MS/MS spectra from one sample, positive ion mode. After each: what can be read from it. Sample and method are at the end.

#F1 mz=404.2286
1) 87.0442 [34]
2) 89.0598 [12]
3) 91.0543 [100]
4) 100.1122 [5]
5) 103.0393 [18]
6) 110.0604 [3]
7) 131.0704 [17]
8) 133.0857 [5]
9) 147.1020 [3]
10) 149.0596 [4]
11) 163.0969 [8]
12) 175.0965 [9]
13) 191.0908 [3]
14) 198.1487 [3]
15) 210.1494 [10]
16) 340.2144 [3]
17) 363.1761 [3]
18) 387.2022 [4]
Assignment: Best ion formula, uncertain: C19H34NO8+. Estimated probability 0.79. tR 6.7 min.
Peak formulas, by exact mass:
87.0442: C4H7O2+
89.0598: C4H9O2+
91.0543: C7H7+
103.0393: C4H7O3+
131.0704: C6H11O3+
133.0857: C6H13O3+
163.0969: C7H15O4+
175.0965: C8H15O4+
210.1494: C12H20NO2+
387.2022: C19H31O8+ (NH3 lost)

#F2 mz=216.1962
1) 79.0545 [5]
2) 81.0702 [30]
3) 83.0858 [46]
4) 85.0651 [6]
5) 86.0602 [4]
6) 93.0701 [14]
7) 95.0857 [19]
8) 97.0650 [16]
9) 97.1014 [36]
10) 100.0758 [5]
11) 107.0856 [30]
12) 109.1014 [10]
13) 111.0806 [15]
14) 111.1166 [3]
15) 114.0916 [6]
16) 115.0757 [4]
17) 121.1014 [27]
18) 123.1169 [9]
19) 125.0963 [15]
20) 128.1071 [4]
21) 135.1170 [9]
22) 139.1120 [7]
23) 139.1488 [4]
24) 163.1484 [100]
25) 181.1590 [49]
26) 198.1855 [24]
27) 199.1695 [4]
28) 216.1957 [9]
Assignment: The ion is C12H26NO2+. Estimated probability 1.00. tR 6.7 min.
Peak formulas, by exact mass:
79.0545: C6H7+
81.0702: C6H9+
83.0858: C6H11+
85.0651: C5H9O+
93.0701: C7H9+
95.0857: C7H11+
97.0650: C6H9O+
97.1014: C7H13+
100.0758: C5H10NO+
107.0856: C8H11+
109.1014: C8H13+
111.0806: C7H11O+
114.0916: C6H12NO+
115.0757: C6H11O2+
121.1014: C9H13+ (C3H13NO2 lost)
123.1169: C9H15+ (C3H11NO2 lost)
135.1170: C10H15+ (C2H11NO2 lost)
139.1120: C9H15O+ (C3H11NO lost)
139.1488: C10H19+ (C2H7NO2 lost)
163.1484: C12H19+ (2 H2O + NH3 lost)
181.1590: C12H21O+ (H2O + NH3 lost)
198.1855: C12H24NO+ (H2O lost)
216.1957: precursor

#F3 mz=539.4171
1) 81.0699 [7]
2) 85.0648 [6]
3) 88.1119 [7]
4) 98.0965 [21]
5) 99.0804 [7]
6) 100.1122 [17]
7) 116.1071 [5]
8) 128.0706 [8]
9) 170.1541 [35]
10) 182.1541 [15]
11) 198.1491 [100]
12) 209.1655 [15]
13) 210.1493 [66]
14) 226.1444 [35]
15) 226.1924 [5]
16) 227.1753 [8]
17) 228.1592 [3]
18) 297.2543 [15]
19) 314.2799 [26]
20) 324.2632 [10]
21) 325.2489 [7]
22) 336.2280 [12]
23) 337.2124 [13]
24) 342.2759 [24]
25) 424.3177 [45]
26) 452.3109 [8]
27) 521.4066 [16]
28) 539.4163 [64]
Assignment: C29H55N4O5+; most likely C29H54N4O5 as [M+H]+. No structure assigned. Class: Fatty Acyls. Estimated probability 0.98. tR 6.8 min.
Peak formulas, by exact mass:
81.0699: C6H9+
85.0648: C5H9O+
88.1119: C5H14N+
98.0965: C6H12N+
99.0804: C6H11O+
100.1122: C6H14N+
116.1071: C6H14NO+
128.0706: C6H10NO2+
170.1541: C10H20NO+
182.1541: C11H20NO+
198.1491: C11H20NO2+
209.1655: C12H21N2O+
210.1493: C12H20NO2+
226.1444: C12H20NO3+
226.1924: C12H24N3O+
227.1753: C12H23N2O2+
297.2543: C17H33N2O2+
314.2799: C17H36N3O2+
325.2489: C18H33N2O3+
336.2280: C18H30N3O3+
337.2124: C18H29N2O4+
342.2759: C18H36N3O3+
424.3177: C23H42N3O4+
521.4066: C29H53N4O4+ (H2O lost)
539.4163: precursor

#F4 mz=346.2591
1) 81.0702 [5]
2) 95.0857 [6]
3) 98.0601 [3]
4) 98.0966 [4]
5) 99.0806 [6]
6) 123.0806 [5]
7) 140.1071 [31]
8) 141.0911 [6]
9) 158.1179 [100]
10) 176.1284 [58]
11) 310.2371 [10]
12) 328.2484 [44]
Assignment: C18H36NO5+; most likely C18H35NO5 as [M+H]+. No structure assigned. Estimated probability 0.99. tR 6.8 min.
Peak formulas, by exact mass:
81.0702: C6H9+
95.0857: C7H11+
98.0966: C6H12N+
99.0806: C6H11O+
123.0806: C8H11O+
140.1071: C8H14NO+
141.0911: C8H13O2+
158.1179: C8H16NO2+
176.1284: C8H18NO3+
310.2371: C18H32NO3+ (2 H2O lost)
328.2484: C18H34NO4+ (H2O lost)

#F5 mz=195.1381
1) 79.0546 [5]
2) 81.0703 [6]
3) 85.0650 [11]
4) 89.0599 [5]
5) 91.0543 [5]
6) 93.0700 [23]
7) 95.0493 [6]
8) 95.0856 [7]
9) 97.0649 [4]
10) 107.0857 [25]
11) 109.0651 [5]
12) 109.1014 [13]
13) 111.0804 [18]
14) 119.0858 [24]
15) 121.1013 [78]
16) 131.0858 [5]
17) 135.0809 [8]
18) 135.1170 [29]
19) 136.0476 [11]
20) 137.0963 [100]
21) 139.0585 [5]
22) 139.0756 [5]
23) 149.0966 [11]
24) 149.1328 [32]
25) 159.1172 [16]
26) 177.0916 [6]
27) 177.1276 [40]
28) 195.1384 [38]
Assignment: The ion is C12H19O2+. Estimated probability 1.00. tR 6.8 min.
Possible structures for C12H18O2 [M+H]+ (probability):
3,4,4-trimethyl-5-(2-oxopropyl)cyclohex-2-en-1-one, CC(=O)CC1CC(=O)C=C(C)C1(C)C 11%
7,7-dimethyl-1-(2-oxopropyl)bicyclo[2.2.1]heptan-2-one, CC(=O)CC12CCC(CC1=O)C2(C)C 7%
not listed 82%
Peak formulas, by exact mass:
79.0546: C6H7+
81.0703: C6H9+
85.0650: C5H9O+
91.0543: C7H7+
93.0700: C7H9+
95.0493: C6H7O+
95.0856: C7H11+
97.0649: C6H9O+ (C6H10O lost)
107.0857: C8H11+ (C4H8O2 lost)
109.0651: C7H9O+ (C5H10O lost)
109.1014: C8H13+ (C4H6O2 lost)
111.0804: C7H11O+ (C5H8O lost)
119.0858: C9H11+ (C3H8O2 lost)
121.1013: C9H13+ (C3H6O2 lost)
131.0858: C10H11+ (C2H8O2 lost)
135.0809: C9H11O+ (C3H8O lost)
135.1170: C10H15+ (C2H4O2 lost)
137.0963: C9H13O+ (C3H6O lost)
139.0756: C8H11O2+ (C4H8 lost)
149.0966: C10H13O+ (C2H6O lost)
149.1328: C11H17+ (CH2O2 lost)
159.1172: C12H15+ (2 H2O lost)
177.1276: C12H17O+ (H2O lost)
195.1384: precursor

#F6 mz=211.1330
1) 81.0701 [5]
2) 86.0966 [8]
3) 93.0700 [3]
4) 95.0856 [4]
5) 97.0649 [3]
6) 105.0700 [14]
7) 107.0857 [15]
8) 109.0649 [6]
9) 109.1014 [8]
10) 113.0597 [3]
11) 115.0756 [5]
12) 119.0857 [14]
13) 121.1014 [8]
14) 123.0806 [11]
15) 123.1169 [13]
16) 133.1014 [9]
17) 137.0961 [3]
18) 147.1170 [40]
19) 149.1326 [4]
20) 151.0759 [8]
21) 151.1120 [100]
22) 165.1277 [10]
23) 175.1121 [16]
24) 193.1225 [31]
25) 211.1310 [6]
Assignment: C12H19O3+; most likely C12H18O3 as [M+H]+. No structure assigned. Estimated probability 0.86. tR 6.9 min.
Peak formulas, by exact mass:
81.0701: C6H9+
105.0700: C8H9+
107.0857: C8H11+
109.0649: C7H9O+
109.1014: C8H13+
115.0756: C6H11O2+ (C6H8O lost)
119.0857: C9H11+ (C3H8O3 lost)
121.1014: C9H13+ (C3H6O3 lost)
123.0806: C8H11O+ (C4H8O2 lost)
123.1169: C9H15+ (C3H4O3 lost)
133.1014: C10H13+ (C2H6O3 lost)
147.1170: C11H15+ (CH2O2 + H2O lost)
151.0759: C9H11O2+ (C3H8O lost)
151.1120: C10H15O+ (C2H4O2 lost)
165.1277: C11H17O+ (CH2O2 lost)
175.1121: C12H15O+ (2 H2O lost)
193.1225: C12H17O2+ (H2O lost)
211.1310: precursor

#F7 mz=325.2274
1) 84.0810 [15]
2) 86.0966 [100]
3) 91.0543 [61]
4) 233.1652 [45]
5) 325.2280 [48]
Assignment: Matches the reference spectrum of Denatonium. Formula C21H29N2O, ion [M]+, structure CC[N+](CC)(CC(=O)Nc1c(C)cccc1C)Cc1ccccc1. tR 6.9 min.
Peak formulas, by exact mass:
84.0810: C5H10N+
86.0966: C5H12N+
91.0543: C7H7+ benzyl/tropylium
233.1652: C14H21N2O+ (C7H8 lost)
325.2280: precursor

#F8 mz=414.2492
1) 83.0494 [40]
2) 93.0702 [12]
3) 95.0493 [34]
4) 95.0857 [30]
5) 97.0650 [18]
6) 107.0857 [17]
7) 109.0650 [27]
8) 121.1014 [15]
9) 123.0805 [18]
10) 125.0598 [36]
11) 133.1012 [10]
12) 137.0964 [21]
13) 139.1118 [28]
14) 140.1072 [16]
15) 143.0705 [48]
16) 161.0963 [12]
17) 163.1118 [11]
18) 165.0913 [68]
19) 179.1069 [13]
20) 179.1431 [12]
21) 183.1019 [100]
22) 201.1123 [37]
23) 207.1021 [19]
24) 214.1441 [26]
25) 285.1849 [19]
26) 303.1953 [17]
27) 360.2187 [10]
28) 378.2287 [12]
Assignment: C21H36NO7+; most likely C21H35NO7 as [M+H]+. No structure assigned. Estimated probability 0.90. tR 6.9 min.
Peak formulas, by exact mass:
83.0494: C5H7O+
93.0702: C7H9+
95.0493: C6H7O+
95.0857: C7H11+
97.0650: C6H9O+
107.0857: C8H11+
109.0650: C7H9O+
121.1014: C9H13+
123.0805: C8H11O+
125.0598: C7H9O2+
133.1012: C10H13+
137.0964: C9H13O+
139.1118: C9H15O+
140.1072: C8H14NO+
143.0705: C7H11O3+
161.0963: C11H13O+
163.1118: C11H15O+
165.0913: C10H13O2+
179.1069: C11H15O2+
179.1431: C12H19O+
183.1019: C10H15O3+
201.1123: C10H17O4+
207.1021: C12H15O3+
214.1441: C11H20NO3+
285.1849: C19H25O2+
303.1953: C19H27O3+
360.2187: C21H30NO4+ (3 H2O lost)
378.2287: C21H32NO5+ (2 H2O lost)

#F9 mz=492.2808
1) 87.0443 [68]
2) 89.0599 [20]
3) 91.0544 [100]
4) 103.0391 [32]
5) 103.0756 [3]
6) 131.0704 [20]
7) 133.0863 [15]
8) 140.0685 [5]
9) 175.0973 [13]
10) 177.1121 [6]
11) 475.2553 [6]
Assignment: C23H42NO10+; most likely C23H38O10 as [M+NH4]+. No structure assigned. Class: Benzene and substituted derivatives. Estimated probability 0.95. tR 6.9 min.
Possible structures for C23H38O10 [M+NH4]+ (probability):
O=C(O)COCCOCCOCCOCCOCCOCCOCCOCc1ccccc1 18%
O=C(COCCOCCOCCOCCOCCOCCOCCO)OCc1ccccc1 (in silico) 15%
not listed 67%
Peak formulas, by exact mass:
87.0443: C4H7O2+
89.0599: C4H9O2+
91.0544: C7H7+
103.0391: C4H7O3+
131.0704: C6H11O3+
133.0863: C6H13O3+
175.0973: C8H15O4+
177.1121: C8H17O4+
475.2553: C23H39O10+ (NH3 lost)

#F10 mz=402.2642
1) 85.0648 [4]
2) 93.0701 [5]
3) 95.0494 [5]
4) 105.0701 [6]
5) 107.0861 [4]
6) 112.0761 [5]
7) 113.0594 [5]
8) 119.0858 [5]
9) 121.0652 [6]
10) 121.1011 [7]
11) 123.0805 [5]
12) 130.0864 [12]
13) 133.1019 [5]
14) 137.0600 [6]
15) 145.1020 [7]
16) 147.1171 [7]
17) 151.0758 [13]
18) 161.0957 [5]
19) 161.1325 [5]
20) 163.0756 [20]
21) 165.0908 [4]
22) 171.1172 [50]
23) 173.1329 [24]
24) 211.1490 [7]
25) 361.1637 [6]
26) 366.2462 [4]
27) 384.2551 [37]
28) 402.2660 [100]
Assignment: The ion is C24H36NO4+. Estimated probability 0.99. tR 7.0 min.
Possible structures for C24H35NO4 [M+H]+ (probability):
Aspochalasin D, CC1=CC2C=C(C)C(C)C3C(CC(C)C)N=C(O)C23C(=O)C=CC(O)C(O)CC1 22%
CCC=CC(=O)NC1CC(C)C(CC=C(C)C=CC2CC(C)=CC(=O)O2)OC1C 4%
not listed 74%
Peak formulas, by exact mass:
85.0648: C5H9O+
93.0701: C7H9+
95.0494: C6H7O+
105.0701: C8H9+
107.0861: C8H11+
112.0761: C6H10NO+
113.0594: C6H9O2+
119.0858: C9H11+
121.0652: C8H9O+
121.1011: C9H13+
123.0805: C8H11O+
130.0864: C6H12NO2+
133.1019: C10H13+
137.0600: C8H9O2+
145.1020: C11H13+
147.1171: C11H15+
151.0758: C9H11O2+
161.0957: C11H13O+
161.1325: C12H17+
163.0756: C10H11O2+
165.0908: C10H13O2+
171.1172: C13H15+
173.1329: C13H17+
211.1490: C16H19+
384.2551: C24H34NO3+ (H2O lost)
402.2660: precursor

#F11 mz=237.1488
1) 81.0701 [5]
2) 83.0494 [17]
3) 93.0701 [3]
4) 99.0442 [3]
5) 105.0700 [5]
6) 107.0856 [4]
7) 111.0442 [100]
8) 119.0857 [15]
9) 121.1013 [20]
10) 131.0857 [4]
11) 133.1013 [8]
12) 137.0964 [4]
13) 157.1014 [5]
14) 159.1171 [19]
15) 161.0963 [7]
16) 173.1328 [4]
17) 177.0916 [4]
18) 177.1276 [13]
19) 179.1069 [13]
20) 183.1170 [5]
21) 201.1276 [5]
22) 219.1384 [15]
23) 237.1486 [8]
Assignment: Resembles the [M+H]+ spectrum of 7-methylidene-10-oxo-4-propan-2-ylundec-5-enoic acid (C=C(C=CC(CCC(=O)O)C(C)C)CCC(C)=O, m/z 253.1798); the precursor differs by -CH4. Ion C14H21O3+, neutral C14H20O3. The link is tentative. tR 7.0 min.
Peak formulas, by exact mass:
81.0701: C6H9+
93.0701: C7H9+
99.0442: C5H7O2+
105.0700: C8H9+
107.0856: C8H11+
111.0442: C6H7O2+
119.0857: C9H11+
121.1013: C9H13+
131.0857: C10H11+
133.1013: C10H13+
137.0964: C9H13O+
157.1014: C12H13+ (C2H8O3 lost)
159.1171: C12H15+ (C2H6O3 lost)
161.0963: C11H13O+ (C3H8O2 lost)
173.1328: C13H17+ (CH2O2 + H2O lost)
177.1276: C12H17O+ (C2H4O2 lost)
179.1069: C11H15O2+ (C3H6O lost)
183.1170: C14H15+ (3 H2O lost)
201.1276: C14H17O+ (2 H2O lost)
219.1384: C14H19O2+ (H2O lost)
237.1486: precursor

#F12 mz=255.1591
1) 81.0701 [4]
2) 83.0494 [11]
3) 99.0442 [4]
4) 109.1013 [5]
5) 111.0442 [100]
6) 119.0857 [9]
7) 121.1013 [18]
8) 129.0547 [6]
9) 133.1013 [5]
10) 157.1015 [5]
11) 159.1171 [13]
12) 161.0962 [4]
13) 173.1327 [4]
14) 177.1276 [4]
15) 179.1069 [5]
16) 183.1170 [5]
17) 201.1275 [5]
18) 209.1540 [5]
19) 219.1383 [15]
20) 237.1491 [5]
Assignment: C14H23O4+; most likely C14H22O4 as [M+H]+. No structure assigned. Estimated probability 0.98. tR 7.0 min.
Peak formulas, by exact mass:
81.0701: C6H9+
83.0494: C5H7O+
109.1013: C8H13+
111.0442: C6H7O2+
119.0857: C9H11+
121.1013: C9H13+
129.0547: C6H9O3+
133.1013: C10H13+
157.1015: C12H13+ (C2H10O4 lost)
159.1171: C12H15+ (C2H8O4 lost)
161.0962: C11H13O+ (C3H10O3 lost)
173.1327: C13H17+ (CH6O4 lost)
177.1276: C12H17O+ (C2H6O3 lost)
179.1069: C11H15O2+ (C3H8O2 lost)
183.1170: C14H15+ (H8O4 lost)
201.1275: C14H17O+ (3 H2O lost)
209.1540: C13H21O2+ (CH2O2 lost)
219.1383: C14H19O2+ (2 H2O lost)
237.1491: C14H21O3+ (H2O lost)

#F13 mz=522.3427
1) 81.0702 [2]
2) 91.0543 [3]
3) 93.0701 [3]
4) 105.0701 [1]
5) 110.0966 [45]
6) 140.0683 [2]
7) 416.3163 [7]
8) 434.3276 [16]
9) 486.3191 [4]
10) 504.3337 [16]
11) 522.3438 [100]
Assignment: The ion is C29H48NO7+. Estimated probability 0.99. tR 7.0 min.
Peak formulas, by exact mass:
81.0702: C6H9+
91.0543: C7H7+
93.0701: C7H9+
110.0966: C7H12N+
416.3163: C26H42NO3+
434.3276: C26H44NO4+ (C3H4O3 lost)
504.3337: C29H46NO6+ (H2O lost)
522.3438: precursor

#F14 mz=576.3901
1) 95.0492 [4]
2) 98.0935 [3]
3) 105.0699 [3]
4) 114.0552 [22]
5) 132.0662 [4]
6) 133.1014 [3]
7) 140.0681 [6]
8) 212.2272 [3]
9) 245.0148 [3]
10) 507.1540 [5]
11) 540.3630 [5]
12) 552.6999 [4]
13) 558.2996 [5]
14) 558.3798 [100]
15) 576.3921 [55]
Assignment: The ion is C33H54NO7+. Estimated probability 0.95. tR 7.0 min.
Peak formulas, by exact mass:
114.0552: C5H8NO2+
558.3798: C33H52NO6+ (H2O lost)
576.3921: precursor

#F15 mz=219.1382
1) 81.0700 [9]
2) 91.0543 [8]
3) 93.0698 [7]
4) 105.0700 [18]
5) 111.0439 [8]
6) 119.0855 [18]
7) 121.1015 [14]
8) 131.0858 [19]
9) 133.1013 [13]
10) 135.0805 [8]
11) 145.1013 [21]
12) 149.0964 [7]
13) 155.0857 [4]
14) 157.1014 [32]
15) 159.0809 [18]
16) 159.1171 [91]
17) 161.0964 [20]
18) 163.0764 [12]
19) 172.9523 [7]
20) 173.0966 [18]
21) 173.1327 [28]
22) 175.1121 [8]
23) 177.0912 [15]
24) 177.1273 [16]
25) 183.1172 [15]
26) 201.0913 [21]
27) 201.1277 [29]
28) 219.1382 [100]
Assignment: The ion is C14H19O2+. Estimated probability 1.00. tR 7.0 min.
Peak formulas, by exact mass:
81.0700: C6H9+
91.0543: C7H7+
93.0698: C7H9+
105.0700: C8H9+
111.0439: C6H7O2+
119.0855: C9H11+
121.1015: C9H13+ (C5H6O2 lost)
131.0858: C10H11+ (C4H8O2 lost)
133.1013: C10H13+ (C4H6O2 lost)
135.0805: C9H11O+ (C5H8O lost)
145.1013: C11H13+ (C3H6O2 lost)
149.0964: C10H13O+ (C4H6O lost)
155.0857: C12H11+ (C2H8O2 lost)
157.1014: C12H13+ (C2H6O2 lost)
159.0809: C11H11O+ (C3H8O lost)
159.1171: C12H15+ (C2H4O2 lost)
161.0964: C11H13O+ (C3H6O lost)
163.0764: C10H11O2+ (C4H8 lost)
173.0966: C12H13O+ (C2H6O lost)
173.1327: C13H17+ (CH2O2 lost)
175.1121: C12H15O+ (C2H4O lost)
177.0912: C11H13O2+ (C3H6 lost)
177.1273: C12H17O+ (C2H2O lost)
183.1172: C14H15+ (2 H2O lost)
201.1277: C14H17O+ (H2O lost)
219.1382: precursor

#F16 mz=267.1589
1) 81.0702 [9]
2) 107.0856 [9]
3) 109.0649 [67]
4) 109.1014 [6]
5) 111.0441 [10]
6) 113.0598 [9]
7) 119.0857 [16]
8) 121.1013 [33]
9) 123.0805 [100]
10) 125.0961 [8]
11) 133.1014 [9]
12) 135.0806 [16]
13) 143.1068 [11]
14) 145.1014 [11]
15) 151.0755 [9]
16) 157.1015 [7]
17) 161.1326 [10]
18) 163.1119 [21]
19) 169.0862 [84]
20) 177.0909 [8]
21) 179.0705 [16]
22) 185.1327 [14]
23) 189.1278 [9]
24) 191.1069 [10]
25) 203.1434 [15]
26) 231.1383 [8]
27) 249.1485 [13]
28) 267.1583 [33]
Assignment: The ion is C15H23O4+. Estimated probability 1.00. tR 7.0 min.
Peak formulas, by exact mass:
81.0702: C6H9+
107.0856: C8H11+
109.0649: C7H9O+
109.1014: C8H13+
111.0441: C6H7O2+
113.0598: C6H9O2+
119.0857: C9H11+
121.1013: C9H13+
123.0805: C8H11O+
125.0961: C8H13O+
133.1014: C10H13+
135.0806: C9H11O+
143.1068: C8H15O2+
145.1014: C11H13+
151.0755: C9H11O2+
157.1015: C12H13+
161.1326: C12H17+
163.1119: C11H15O+
169.0862: C9H13O3+ (C6H10O lost)
177.0909: C11H13O2+ (C4H10O2 lost)
179.0705: C10H11O3+ (C5H12O lost)
185.1327: C14H17+ (CH6O4 lost)
189.1278: C13H17O+ (C2H6O3 lost)
191.1069: C12H15O2+ (C3H8O2 lost)
203.1434: C14H19O+ (CH2O2 + H2O lost)
231.1383: C15H19O2+ (2 H2O lost)
249.1485: C15H21O3+ (H2O lost)
267.1583: precursor

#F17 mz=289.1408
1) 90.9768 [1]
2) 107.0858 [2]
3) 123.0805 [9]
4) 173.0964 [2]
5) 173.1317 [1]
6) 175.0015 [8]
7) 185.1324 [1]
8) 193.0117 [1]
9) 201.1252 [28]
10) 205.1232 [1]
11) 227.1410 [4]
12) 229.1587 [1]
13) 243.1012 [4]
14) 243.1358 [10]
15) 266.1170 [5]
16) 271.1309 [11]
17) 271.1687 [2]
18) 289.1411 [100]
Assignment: C15H22NaO4+; most likely C15H22O4 as [M+Na]+. No structure assigned. Estimated probability 0.91. tR 7.0 min.
Peak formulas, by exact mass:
107.0858: C8H11+
123.0805: C8H11O+
173.0964: C12H13O+
185.1324: C14H17+
201.1252: C12H18NaO+ (C3H4O3 lost)
205.1232: C13H17O2+ (C2H5NaO2 lost)
227.1410: C14H20NaO+ (CH2O3 lost)
243.1358: C14H20NaO2+ (CH2O2 lost)
271.1309: C15H20NaO3+ (H2O lost)
289.1411: precursor

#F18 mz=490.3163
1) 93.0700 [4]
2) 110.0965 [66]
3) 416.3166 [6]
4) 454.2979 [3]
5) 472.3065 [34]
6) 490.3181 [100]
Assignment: The ion is C28H44NO6+. Estimated probability 1.00. tR 7.1 min.
Peak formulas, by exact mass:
93.0700: C7H9+
110.0965: C7H12N+
416.3166: C26H42NO3+ (C2H2O3 lost)
472.3065: C28H42NO5+ (H2O lost)
490.3181: precursor

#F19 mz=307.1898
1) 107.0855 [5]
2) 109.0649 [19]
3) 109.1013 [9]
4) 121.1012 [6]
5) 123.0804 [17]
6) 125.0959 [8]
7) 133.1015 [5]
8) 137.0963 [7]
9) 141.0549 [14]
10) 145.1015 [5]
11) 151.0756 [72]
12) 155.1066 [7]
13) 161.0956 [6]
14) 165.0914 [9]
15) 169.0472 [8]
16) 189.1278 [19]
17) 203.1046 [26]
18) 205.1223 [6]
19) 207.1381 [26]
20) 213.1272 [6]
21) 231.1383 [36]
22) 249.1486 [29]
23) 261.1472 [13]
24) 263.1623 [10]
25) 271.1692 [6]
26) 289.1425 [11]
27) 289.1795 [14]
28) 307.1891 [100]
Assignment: The ion is C18H27O4+. Estimated probability 1.00. tR 7.1 min.
Peak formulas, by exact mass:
107.0855: C8H11+
109.0649: C7H9O+
109.1013: C8H13+
121.1012: C9H13+
123.0804: C8H11O+
125.0959: C8H13O+
133.1015: C10H13+
137.0963: C9H13O+
141.0549: C7H9O3+
145.1015: C11H13+
151.0756: C9H11O2+
155.1066: C9H15O2+
161.0956: C11H13O+
165.0914: C10H13O2+
189.1278: C13H17O+
205.1223: C13H17O2+
207.1381: C13H19O2+
213.1272: C15H17O+ (C3H10O3 lost)
231.1383: C15H19O2+ (C3H8O2 lost)
249.1486: C15H21O3+ (C3H6O lost)
271.1692: C18H23O2+ (2 H2O lost)
289.1795: C18H25O3+ (H2O lost)
307.1891: precursor

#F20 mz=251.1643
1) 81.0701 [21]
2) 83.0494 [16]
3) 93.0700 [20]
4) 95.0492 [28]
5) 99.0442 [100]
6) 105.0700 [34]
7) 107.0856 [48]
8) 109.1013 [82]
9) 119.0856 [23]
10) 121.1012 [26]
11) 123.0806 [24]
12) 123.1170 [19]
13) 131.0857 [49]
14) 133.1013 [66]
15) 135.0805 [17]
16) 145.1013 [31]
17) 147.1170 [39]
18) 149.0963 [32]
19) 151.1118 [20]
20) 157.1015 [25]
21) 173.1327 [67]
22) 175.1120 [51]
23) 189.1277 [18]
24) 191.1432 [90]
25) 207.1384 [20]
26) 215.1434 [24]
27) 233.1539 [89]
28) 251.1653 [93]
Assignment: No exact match. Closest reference: 5-hydroxyculmorin, CC1(C)C(O)CCC2(C)C3C(O)CC2(C)C(O)C31 ([M+H-H2O]+ 237.1849), shifted by +13.9793 (+O -H2). That gives C15H23O3+. The formula is firmer than the structure. tR 7.1 min.
Peak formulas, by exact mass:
81.0701: C6H9+
83.0494: C5H7O+
93.0700: C7H9+
95.0492: C6H7O+
99.0442: C5H7O2+
105.0700: C8H9+
107.0856: C8H11+
109.1013: C8H13+
119.0856: C9H11+
121.1012: C9H13+
123.0806: C8H11O+
123.1170: C9H15+
131.0857: C10H11+
133.1013: C10H13+
135.0805: C9H11O+
145.1013: C11H13+
147.1170: C11H15+
149.0963: C10H13O+
151.1118: C10H15O+
173.1327: C13H17+ (C2H6O3 lost)
175.1120: C12H15O+ (C3H8O2 lost)
189.1277: C13H17O+ (C2H6O2 lost)
191.1432: C13H19O+ (C2H4O2 lost)
215.1434: C15H19O+ (2 H2O lost)
233.1539: C15H21O2+ (H2O lost)
251.1653: precursor

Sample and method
Instrument: Q-Exactive
Sample metadata: extract: filtered (DOM); run type: medium control; material: culture dissolved organic matter
Study: Pseudonitzschia Metabolomes
Repository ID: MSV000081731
